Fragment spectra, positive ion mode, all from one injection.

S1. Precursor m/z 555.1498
69.034	7	C4H5O+
79.055	6	C6H7+
81.034	12	C5H5O+
85.029	7	C4H5O2+
95.049	9	C6H7O+
97.029	9	C5H5O2+
105.034	65	C7H5O+
123.044	7	C7H7O2+
137.060	100	C8H9O2+
138.063	19
153.018	43	C7H5O4+
163.039	14	C9H7O3+
167.070	18	C9H11O3+
171.029	29	C7H7O5+
181.085	7	C10H13O3+
249.075	10	C13H13O5+
259.096	8	C15H15O4+
289.070	29	C15H13O6+
Annotation: Composition C28H27O12+; not identified further. Collision energy 27.5.

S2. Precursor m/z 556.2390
103.055	4	C8H7+
107.050	2
120.081	100
131.049	3
149.060	3
166.086	28	C9H12NO2+
167.070	3
Annotation: Level 4: C26H38NO12+. Collision energy 27.5.

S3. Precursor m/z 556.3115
71.050	27	C4H7O+
79.055	20	C6H7+
81.070	63	C6H9+
91.055	18	C7H7+
93.070	24	C7H9+
95.049	19	C6H7O+
105.034	100	C7H5O+
105.070	61	C8H9+
107.086	25	C8H11+
119.086	22	C9H11+
121.101	22	C9H13+
125.096	23	C8H13O+
133.101	75	C10H13+
143.106	23	C8H15O2+
145.101	19	C11H13+
151.112	23	C10H15O+
219.174	18	C15H23O+
237.184	28
Annotation: Ion C28H46NO10+, likely [M+NH4]+ of C28H42O10; structure open. Collision energy 27.5.

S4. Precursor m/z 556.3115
71.050	27	C4H7O+
79.055	20	C6H7+
81.070	63	C6H9+
91.055	18	C7H7+
93.070	24	C7H9+
95.049	19	C6H7O+
105.034	100	C7H5O+
105.070	61	C8H9+
107.086	25	C8H11+
119.086	22	C9H11+
121.101	22	C9H13+
125.096	23	C8H13O+
133.101	75	C10H13+
143.106	23	C8H15O2+
145.101	19	C11H13+
151.112	23	C10H15O+
219.174	18	C15H23O+
237.184	28
Annotation: Ion C28H46NO10+, likely [M+NH4]+ of C28H42O10; structure open. Collision energy 27.5.

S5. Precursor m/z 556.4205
57.071	50	C4H9+
67.055	21	C5H7+
69.071	17	C5H9+
71.086	27	C5H11+
79.055	29	C6H7+
81.070	37	C6H9+
83.086	18	C6H11+
85.102	17	C6H13+
93.070	41	C7H9+
95.086	65	C7H11+
107.086	33	C8H11+
135.117	60	C10H15+
145.101	37	C11H13+
163.111	72	C11H15O+
227.127	67	C12H19O4+
283.153	63	C15H23O5+
313.273	100	C19H37O3+
521.383	82	C31H53O6+
Annotation: Ion C31H58NO7+, likely [M+NH4]+ of C31H54O7; structure open. Class: Glycerolipids. Collision energy 27.5.

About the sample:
Study organism: Prunus persica
Acquired on: Q Exactive
Project: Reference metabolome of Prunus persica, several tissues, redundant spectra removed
